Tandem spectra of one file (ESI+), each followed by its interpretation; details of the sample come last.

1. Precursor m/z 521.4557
93.0698 18 C7H9+
95.0855 100 C7H11+
97.1011 39 C7H13+
107.0855 15 C8H11+
109.1011 63 C8H13+
111.1168 14 C8H15+
121.1010 42 C9H13+
123.1167 29 C9H15+
135.1165 33 C10H15+
137.1322 13 C10H17+
149.1321 14 C11H17+
237.2206 6 C16H29O+
264.2684 7
521.4550 9 C33H61O4+ precursor
What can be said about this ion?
Ion formula C33H61O4+; adduct and structure open. (p = 1.00). Retention 4132 s.

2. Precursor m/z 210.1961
96.0807 9 C6H10N+
98.0963 22 C6H12N+
113.1073 12 C6H13N2+ (C6H11N lost)
136.1119 3
138.1274 35 C9H16N+ (C3H8N2 lost)
148.1117 5
149.1191 3
150.0910 5
150.1274 5 C10H16N+ (C2H8N2 lost)
153.1383 100 C9H17N2+ (C3H7N lost)
164.1067 3
168.1380 4
192.1380 2
193.1694 7 C12H21N2+ (NH3 lost)
What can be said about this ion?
C12H24N3+; most likely C12H23N3 as [M+H]+. No structure assigned. (p = 0.85). Retention 4169 s.

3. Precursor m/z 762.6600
95.0856 11 C7H11+
109.1012 9 C8H13+
121.1012 7 C9H13+
127.1117 6 C8H15O+
135.1168 6 C10H15+
184.0733 100
185.0770 17
186.0777 6
463.3778 16 C29H51O4+
465.3935 25 C29H53O4+
491.4091 15 C31H55O4+
519.4396 7 C33H59O4+
547.4721 9 C35H63O4+
601.5187 12 C39H69O4+
Which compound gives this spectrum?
triacylglycerol; TG 44:3; C47H84O6; [M+NH4]+. Retention 4028 s.

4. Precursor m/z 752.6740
95.0856 53 C7H11+
97.1012 21 C7H13+
109.1012 38 C8H13+
123.1168 28 C9H15+
453.3938 74 C28H53O4+
467.4101 37 C29H55O4+
479.4095 60 C30H55O4+
481.4248 88 C30H57O4+
493.4250 48 C31H57O4+
507.4407 100 C32H59O4+
521.4563 51 C33H61O4+
535.4717 73 C34H63O4+
549.4875 34 C35H65O4+
563.5029 25 C36H67O4+
Which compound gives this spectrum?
[M+NH4]+ of TG 43:1, C46H86O6 (rule-based lipid annotation). Retention 4103 s.

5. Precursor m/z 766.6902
95.0855 35 C7H11+
109.1011 24 C8H13+
121.1010 12 C9H13+
123.1166 15 C9H15+
211.2053 15 C14H27O+
239.2365 11 C16H31O+
285.2420 11 C17H33O3+
467.4092 47 C29H55O4+
493.4240 75 C31H57O4+
495.4402 92 C31H59O4+
521.4557 100 C33H61O4+
523.4717 23 C33H63O4+
549.4866 53 C35H65O4+
577.5183 25 C37H69O4+
Annotation?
[M+NH4]+ of TG 44:1, C47H88O6 (rule-based lipid annotation). Retention 4140 s.

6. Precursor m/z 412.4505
100.1122 1
114.1278 1
268.2997 2
282.3156 69 C19H40N+
283.3234 10
284.3313 32 C19H42N+
300.3260 100 C19H42NO+
366.4097 2
368.4246 3
412.4514 87 C27H58NO+ precursor
Identity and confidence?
C27H58NO+; most likely C27H58NO as [M]+. No structure assigned. Class: Organonitrogen compounds. (p = 0.92). Retention 4027 s.

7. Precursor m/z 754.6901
95.0855 30 C7H11+
97.1011 11 C7H13+
109.1011 23 C8H13+
123.1167 15 C9H15+
211.2053 14 C14H27O+
239.2371 10 C16H31O+
391.3203 9 C25H43O3+
467.4097 10 C29H55O4+
481.4244 93 C30H57O4+
495.4405 73 C31H59O4+
509.4553 100 C32H61O4+
523.4716 35 C33H63O4+
537.4874 38 C34H65O4+
551.5029 16 C35H67O4+
Best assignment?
Lipid: TG 43:0 (C46H88O6, [M+NH4]+). Retention 4161 s.

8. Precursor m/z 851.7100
95.0855 1 C7H11+
109.1011 1 C8H13+
121.1013 1 C9H13+
237.2213 2 C16H29O+
547.4719 10
549.4868 2
569.4536 12
571.4690 2
575.5027 13
597.4850 15
601.5178 1
603.5359 1
623.4995 2 C39H68NaO4+
851.7086 100 C53H96NaO6+ precursor
Identity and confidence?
C53H96NaO6+; most likely C53H96O6 as [M+Na]+. No structure assigned. (p = 0.97). Retention 4201 s.

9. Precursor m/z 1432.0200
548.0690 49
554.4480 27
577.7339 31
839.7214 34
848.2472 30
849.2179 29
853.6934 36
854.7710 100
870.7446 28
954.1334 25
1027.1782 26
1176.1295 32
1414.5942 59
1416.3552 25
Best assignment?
No confident match or formula. Retention 4097 s.

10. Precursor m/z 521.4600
95.0856 19 C7H11+
97.1012 8 C7H13+
109.1012 13 C8H13+
111.1169 5 C8H15+
121.1012 7 C9H13+
123.1168 8 C9H15+
135.1168 7 C10H15+
137.1324 5 C10H17+
149.1324 3 C11H17+
183.1743 4 C12H23O+
211.2057 7 C14H27O+
237.2211 8 C16H29O+
265.2527 3 C18H33O+
521.4565 100 C33H61O4+ precursor
Which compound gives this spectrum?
C33H61O4+; most likely C33H62O5 as [M+H-H2O]+. No structure assigned. Class: Glycerolipids. (p = 0.95). Retention 4193 s.

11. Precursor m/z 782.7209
95.0855 29 C7H11+
97.1012 9 C7H13+
109.1012 21 C8H13+
111.1169 7 C8H15+
123.1168 15 C9H15+
137.1323 8 C10H17+
211.2055 11 C14H27O+
225.2212 8 C15H29O+
239.2369 14 C16H31O+
495.4406 10 C31H59O4+
509.4557 100 C32H61O4+
523.4718 70 C33H63O4+
537.4875 76 C34H65O4+
551.5034 17 C35H67O4+
Identity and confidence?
Level 3: TG 45:0 | C48H92O6 | [M+NH4]+. Only the total of carbons and double bonds is known. Retention 4214 s.

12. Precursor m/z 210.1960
96.0806 4
98.0964 19 C6H12N+
113.1071 13 C6H13N2+ (C6H11N lost)
138.1274 46 C9H16N+ (C3H8N2 lost)
148.1119 3
150.0910 5
150.1273 3
153.1078 2
153.1384 100 C9H17N2+ (C3H7N lost)
164.1067 2
168.1377 4
192.1376 3
193.1693 8 C12H21N2+ (NH3 lost)
210.1954 18 C12H24N3+ precursor
Which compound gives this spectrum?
C12H24N3+; most likely C12H23N3 as [M+H]+. No structure assigned. (p = 0.85). Retention 4106 s.

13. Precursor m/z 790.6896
95.0856 46 C7H11+
109.1011 34 C8H13+
121.1011 35 C9H13+
135.1167 35 C10H15+
184.0731 33
237.2211 23 C16H29O+
311.2579 24 C19H35O3+
491.4086 40 C31H55O4+
493.4245 75 C31H57O4+
519.4403 100 C33H59O4+
545.4550 18 C35H61O4+
547.4717 61 C35H63O4+
573.4877 30 C37H65O4+
575.5022 31 C37H67O4+
Identity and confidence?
triacylglycerol; TG 46:3; C49H88O6; [M+NH4]+. Retention 4095 s.

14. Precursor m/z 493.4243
93.0698 12 C7H9+
95.0855 100 C7H11+
97.1012 35 C7H13+
109.1011 69 C8H13+
111.1168 14 C8H15+
121.1010 43 C9H13+
123.1167 27 C9H15+
135.1167 38 C10H15+
137.1321 17 C10H17+
149.1324 16 C11H17+
155.1429 16 C10H19O+
183.1741 21 C12H23O+
237.2209 12 C16H29O+
493.4244 96 C31H57O4+ precursor
What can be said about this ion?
C31H57O4+; most likely C31H58O5 as [M+H-H2O]+. No structure assigned. Class: Glycerolipids. (p = 0.95). Retention 4139 s.

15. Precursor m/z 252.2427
96.0806 2
98.0963 4
99.0917 1
100.1120 1
113.1072 2
126.1275 1
138.1275 7 C9H16N+
140.1432 100 C9H18N+
153.1384 50 C9H17N2+ (C6H13N lost)
155.1538 5 C9H19N2+ (C6H11N lost)
180.1744 13 C12H22N+ (C3H8N2 lost)
195.1851 15 C12H23N2+ (C3H7N lost)
235.2159 2
252.2435 20 C15H30N3+ precursor
What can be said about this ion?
C15H30N3+; most likely C15H29N3 as [M+H]+. No structure assigned. (p = 0.98). Retention 4146 s.

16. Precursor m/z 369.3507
95.0856 6 C7H11+
109.1012 8 C8H13+
135.1168 11 C10H15+
147.1168 14 C11H15+
149.1324 6 C11H17+
161.1325 13 C12H17+
175.1481 7 C13H19+
189.1636 4 C14H21+
215.1793 6 C16H23+
243.2108 6 C18H27+
257.2263 5 C19H29+
259.2419 6 C19H31+
287.2732 5 C21H35+ (C6H10 lost)
369.3518 100 C27H45+ precursor
Best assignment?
Ion formula C27H45+; adduct and structure open. Class: Steroids and steroid derivatives. (p = 1.00). Retention 4088 s.

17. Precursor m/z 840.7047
91.0544 18 C7H7+
93.0699 19 C7H9+
95.0856 48 C7H11+
109.1012 26 C8H13+
121.1012 31 C9H13+
123.1168 18 C9H15+
135.1168 24 C10H15+
184.0732 100
207.9979 27
311.2574 24 C19H35O3+
451.4147 36 C29H55O3+
521.4559 46 C33H61O4+
571.4722 20 C37H63O4+
775.5438 20
Best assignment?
Level 3: TG 50:6 | C53H90O6 | [M+NH4]+. Retention 4099 s.

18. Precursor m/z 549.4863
93.0698 11 C7H9+
95.0855 82 C7H11+
97.1012 37 C7H13+
107.0854 11 C8H11+
109.1011 52 C8H13+
111.1168 18 C8H15+
121.1011 39 C9H13+
123.1167 31 C9H15+
135.1167 35 C10H15+
137.1323 19 C10H17+
149.1324 16 C11H17+
237.2211 12 C16H29O+
265.2519 11 C18H33O+
549.4867 100 C35H65O4+ precursor
What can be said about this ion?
C35H65O4+; most likely C35H66O5 as [M+H-H2O]+. No structure assigned. Class: Glycerolipids. (p = 0.92). Retention 4204 s.

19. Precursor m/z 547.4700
93.0699 4 C7H9+
95.0855 21 C7H11+
97.1011 11 C7H13+
109.1012 13 C8H13+
111.1168 5 C8H15+
121.1011 17 C9H13+
123.1167 9 C9H15+
135.1167 17 C10H15+
137.1323 6 C10H17+
149.1324 8 C11H17+
219.2105 8 C16H27+
237.2210 14 C16H29O+
311.2578 5 C19H35O3+
547.4719 100 C35H63O4+ precursor
What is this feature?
Ion formula C35H63O4+; adduct and structure open. Class: Glycerolipids. (p = 0.97). Retention 4204 s.

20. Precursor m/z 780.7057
95.0855 51 C7H11+
97.1012 21 C7H13+
109.1012 35 C8H13+
121.1011 14 C9H13+
123.1167 24 C9H15+
211.2053 16 C14H27O+
481.4247 61 C30H57O4+
495.4402 26 C31H59O4+
507.4405 50 C32H59O4+
509.4558 82 C32H61O4+
521.4562 68 C33H61O4+
535.4715 100 C34H63O4+
549.4871 46 C35H65O4+
563.5030 30 C36H67O4+
Which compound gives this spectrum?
[M+NH4]+ of TG 45:1, C48H90O6 (rule-based lipid annotation). Retention 4159 s.

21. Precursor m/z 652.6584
280.2994 4 C19H38N+
282.2790 9
292.2988 3 C20H38N+
293.2835 2 C20H37O+
298.3094 5 C19H40NO+
300.2893 13
310.3102 73 C20H40NO+
324.3610 3
328.3205 100 C20H42NO2+
368.3883 64 C24H50NO+
396.4189 9
616.6381 3 C42H82NO+ (2 H2O lost)
634.6466 12 C42H84NO2+ (H2O lost)
652.6511 61
Best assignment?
Level 3: related to Cer 44:1;O2, with -C2H2 (-26.0157 Da). Formula C42H85NO3, [M+H]+. Treat the relationship as a lead only. Retention 4110 s.

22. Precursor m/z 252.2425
96.0808 4
98.0964 4 C6H12N+
99.0917 2
100.1120 3
113.1072 2
126.1271 1
138.1275 6 C9H16N+
140.1432 100 C9H18N+
153.1384 45 C9H17N2+ (C6H13N lost)
155.1541 4
180.1744 7 C12H22N+ (C3H8N2 lost)
195.1853 17 C12H23N2+ (C3H7N lost)
235.2167 2
252.2438 5 C15H30N3+ precursor
Best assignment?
C15H30N3+; most likely C15H29N3 as [M+H]+. No structure assigned. (p = 0.98). Retention 4208 s.

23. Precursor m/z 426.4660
100.1120 2
114.1278 2
128.1433 1
170.1899 1
226.2526 1
254.2841 2
282.3156 2
324.3626 3
338.3778 100 C23H48N+ (C5H12O lost)
339.3857 3
340.3933 8 C23H50N+ (C5H10O lost)
356.3886 73 C23H50NO+ (C5H10 lost)
382.4403 4 C26H56N+ (C2H4O lost)
426.4669 40 C28H60NO+ precursor
Best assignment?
Ion formula C28H60NO+; adduct and structure open. (p = 0.98). Retention 4107 s.

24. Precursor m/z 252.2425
96.0807 3
98.0964 6 C6H12N+
99.0916 1
100.1118 1
113.1071 2
126.1276 1
138.1275 8 C9H16N+
140.1432 100 C9H18N+
153.1384 48 C9H17N2+ (C6H13N lost)
155.1539 4 C9H19N2+ (C6H11N lost)
180.1744 10 C12H22N+ (C3H8N2 lost)
195.1852 19 C12H23N2+ (C3H7N lost)
235.2159 2
252.2438 11 C15H30N3+ precursor
What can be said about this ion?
C15H30N3+; most likely C15H29N3 as [M+H]+. No structure assigned. (p = 0.98). Retention 4084 s.

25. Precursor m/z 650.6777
95.0856 14 C7H11+
97.1012 11 C7H13+
109.1012 11 C8H13+
123.1168 6 C9H15+
268.2994 8 C18H38N+
295.2996 41 C20H39O+
312.3263 7 C20H42NO+
323.3305 38 C22H43O+
326.3416 18 C21H44NO+
340.3570 18 C22H46NO+
352.3904 7
354.3728 19 C23H48NO+
632.6699 77 C43H86NO+ (H2O lost)
650.6779 100 C43H88NO2+ precursor
Best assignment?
Ion formula probably C43H88NO2+. (p = 0.61). Retention 4089 s.

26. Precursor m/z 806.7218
95.0856 37 C7H11+
97.1012 20 C7H13+
109.1011 26 C8H13+
121.1011 19 C9H13+
123.1167 17 C9H15+
135.1167 17 C10H15+
237.2212 16 C16H29O+
507.4408 60 C32H59O4+
521.4558 41 C33H61O4+
535.4717 100 C34H63O4+
547.4719 30 C35H63O4+
561.4874 37 C36H65O4+
575.5024 26 C37H67O4+
589.5178 14 C38H69O4+
What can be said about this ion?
Lipid: TG 47:2 (C50H92O6, [M+NH4]+). Retention 4164 s.

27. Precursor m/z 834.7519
95.0854 25 C7H11+
109.1011 19 C8H13+
121.1010 13 C9H13+
123.1167 12 C9H15+
135.1167 13 C10H15+
237.2207 11 C16H29O+
265.2522 15 C18H33O+
535.4709 100 C34H63O4+
549.4860 34 C35H65O4+
561.4869 15 C36H65O4+
563.5026 70 C36H67O4+
575.5018 42 C37H67O4+
589.5180 26 C38H69O4+
603.5347 12 C39H71O4+
Identity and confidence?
Lipid: TG 49:2 (C52H96O6, [M+NH4]+). Only the total of carbons and double bonds is known. Retention 4215 s.

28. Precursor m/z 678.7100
95.0856 3
97.0647 2
97.1012 3
109.1012 3
184.0734 4
321.3152 5 C22H41O+
323.3305 91 C22H43O+
340.3573 3
352.3927 5 C24H50N+
354.3728 13 C23H48NO+
356.3878 5 C23H50NO+
366.3730 5 C24H48NO+
660.7011 25 C45H90NO+ (H2O lost)
678.7117 100 C45H92NO2+ precursor
Best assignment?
Ion formula probably C45H92NO2+. (p = 0.79). Retention 4159 s.

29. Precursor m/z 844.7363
95.0854 40 C7H11+
109.1010 23 C8H13+
121.1010 24 C9H13+
123.1166 14 C9H15+
135.1165 25 C10H15+
184.0730 15
313.2729 17 C19H37O3+
339.2887 16 C21H39O3+
545.4553 27 C35H61O4+
547.4711 26 C35H63O4+
549.4867 14 C35H65O4+
571.4710 21 C37H63O4+
573.4866 36 C37H65O4+
575.5018 100 C37H67O4+
What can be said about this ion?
Level 3: TG 50:4 | C53H94O6 | [M+NH4]+. Retention 4192 s.

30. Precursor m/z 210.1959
96.0806 11 C6H10N+
98.0963 22 C6H12N+
113.1073 11 C6H13N2+ (C6H11N lost)
136.1116 3
138.1275 36 C9H16N+ (C3H8N2 lost)
148.1118 4
149.1198 3
150.0911 4
150.1277 4 C10H16N+ (C2H8N2 lost)
153.1384 100 C9H17N2+ (C3H7N lost)
164.1072 4
168.1381 3
192.1379 4
193.1698 8 C12H21N2+ (NH3 lost)
What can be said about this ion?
C12H24N3+; most likely C12H23N3 as [M+H]+. No structure assigned. (p = 0.85). Retention 4042 s.

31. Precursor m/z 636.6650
95.0855 100 C7H11+
96.0888 21
97.1011 51 C7H13+
109.1011 75 C8H13+
110.1044 16
111.1168 22 C8H15+
123.1167 36 C9H15+
124.1202 13
137.1322 14 C10H17+
296.3297 9 C20H42N+
324.3619 75 C22H46N+
352.3930 79 C24H50N+
356.3886 10 C23H50NO+
618.7028 41
Identity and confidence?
Ion formula C42H86NO2+; adduct and structure open. (p = 0.93). Retention 4029 s.

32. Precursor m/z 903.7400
95.0855 3 C7H11+
109.1011 2 C8H13+
121.1013 1 C9H13+
265.2523 2 C18H33O+
575.5018 2
595.4666 1 C37H64NaO4+
597.4835 2
599.5032 8
601.5182 13
621.4838 12
623.4998 17
627.5324 2
649.5144 4
903.7396 100 C57H100NaO6+ precursor
Identity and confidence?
C57H100NaO6+; most likely C57H100O6 as [M+Na]+. No structure assigned. Class: Glycerolipids. (p = 0.93). Retention 4222 s.

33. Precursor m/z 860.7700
93.0698 24 C7H9+
95.0855 100 C7H11+
97.1011 51 C7H13+
107.0855 24 C8H11+
109.1011 62 C8H13+
111.1168 25 C8H15+
121.1011 67 C9H13+
123.1167 37 C9H15+
135.1166 64 C10H15+
149.1323 31 C11H17+
265.2523 24 C18H33O+
561.4865 62 C36H65O4+
575.5031 40 C37H67O4+
589.5186 44 C38H69O4+
What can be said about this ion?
[M+NH4]+ of TG 51:3, C54H98O6 (rule-based lipid annotation). Retention 4220 s.

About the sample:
Organism: Homo sapiens
Instrument: LTQ Orbitrap Velos
Sample metadata: method: lipidomics LC-MS/MS positive mode, HSS T3 column, LTQ Orbitrap Velos; time: 0 h; material: primary human airway epithelial cells; treatment: icMERS-CoV infection
Project: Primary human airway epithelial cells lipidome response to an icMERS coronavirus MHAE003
